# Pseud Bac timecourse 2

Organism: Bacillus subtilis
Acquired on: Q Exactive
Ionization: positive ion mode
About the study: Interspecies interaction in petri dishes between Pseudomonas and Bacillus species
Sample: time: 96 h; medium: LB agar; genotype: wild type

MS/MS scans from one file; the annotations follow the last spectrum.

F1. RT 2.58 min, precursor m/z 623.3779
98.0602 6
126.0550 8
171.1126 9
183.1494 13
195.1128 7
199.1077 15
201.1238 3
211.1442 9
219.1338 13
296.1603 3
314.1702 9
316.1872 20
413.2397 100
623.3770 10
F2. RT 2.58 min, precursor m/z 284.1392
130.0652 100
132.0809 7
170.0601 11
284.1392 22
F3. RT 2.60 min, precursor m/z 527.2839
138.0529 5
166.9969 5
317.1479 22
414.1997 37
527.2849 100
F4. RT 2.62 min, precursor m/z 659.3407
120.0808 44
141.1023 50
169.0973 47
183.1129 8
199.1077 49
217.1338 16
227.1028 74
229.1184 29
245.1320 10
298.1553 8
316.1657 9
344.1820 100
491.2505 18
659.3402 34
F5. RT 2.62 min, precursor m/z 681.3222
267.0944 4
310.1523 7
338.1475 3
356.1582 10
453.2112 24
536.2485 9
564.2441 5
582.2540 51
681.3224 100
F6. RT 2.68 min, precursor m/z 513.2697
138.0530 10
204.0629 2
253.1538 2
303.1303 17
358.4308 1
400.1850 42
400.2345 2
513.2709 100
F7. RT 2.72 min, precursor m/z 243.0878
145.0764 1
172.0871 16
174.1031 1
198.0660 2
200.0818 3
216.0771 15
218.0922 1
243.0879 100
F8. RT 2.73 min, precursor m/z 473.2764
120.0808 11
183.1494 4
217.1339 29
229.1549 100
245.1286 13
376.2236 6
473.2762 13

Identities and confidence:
F1 (623.3779): C30H51N6O8+; most likely C30H50N6O8 as [M+H]+. No structure assigned.
Chance of each structure for C30H50N6O8 [M+H]+: CCC(C)C(NC(=O)C1CCCN1)C(=O)N1CCCC1C(=O)N1CCCC1C(=O)NC(C(=O)NC(C(=O)O)C(C)C)C(C)O (in silico), p=18%; something else, p=82%
F2 (284.1392): [M+H]+ of cyclo(L-Trp-L-Pro) (C16H17N3O2); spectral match. O=C1NC(Cc2c[nH]c3ccccc23)C(=O)N2CCCC12
F3 (527.2839): C26H40N4NaO6+; most likely C26H40N4O6 as [M+Na]+. No structure assigned.
F4 (659.3407): C32H47N6O9+; most likely C32H46N6O9 as [M+H]+. No structure assigned. Likely class: Carboxylic acids and derivatives.
Chance of each structure for C32H46N6O9 [M+H]+: CC(N)C(=O)N1CCCC1C(=O)NC(Cc1ccccc1)C(=O)N1CCCC1C(=O)NC(CCC(=O)O)C(=O)NC(C(=O)O)C(C)C (in silico), p=24%; something else, p=76%
F5 (681.3222): C32H46N6NaO9+; most likely C32H46N6O9 as [M+Na]+. No structure assigned.
F6 (513.2697): C25H38N4NaO6+; most likely C25H38N4O6 as [M+Na]+. No structure assigned. Likely class: Carboxylic acids and derivatives.
Chance of each structure for C25H38N4O6 [M+Na]+: tyrosyl-l-valyl-l-prolyl-l-leucine, CC(C)CC(NC(=O)C1CCCN1C(=O)C(NC(=O)C(N)Cc1ccc(O)cc1)C(C)C)C(=O)O, p=20%; CCC(C)C(NC(=O)C1CCCN1C(=O)C(NC(=O)C(N)Cc1ccc(O)cc1)C(C)C)C(=O)O (in silico), p=3%; something else, p=77%
F7 (243.0878): C12H10N4O2, seen as [M+H]+; assigned to lumichrome, Cc1cc2nc3[nH]c(=O)[nH]c(=O)c3nc2cc1C.
Chance of each structure for C12H10N4O2 [M+H]+: lumichrome, Cc1cc2nc3[nH]c(=O)[nH]c(=O)c3nc2cc1C, p=95%; something else, p=5%
F8 (473.2764): C25H37N4O5+; most likely C25H36N4O5 as [M+H]+. No structure assigned. Likely class: Polypeptides.
Chance of each structure for C25H36N4O5 [M+H]+: CCC(C)C(NC(=O)C1CCCN1C(=O)C(Cc1ccccc1)NC(=O)C1CCCN1)C(=O)O (in silico), p=19%; CC(C)CC(NC(=O)C1CCCN1C(=O)C(Cc1ccccc1)NC(=O)C1CCCN1)C(=O)O (in silico), p=3%; something else, p=78%
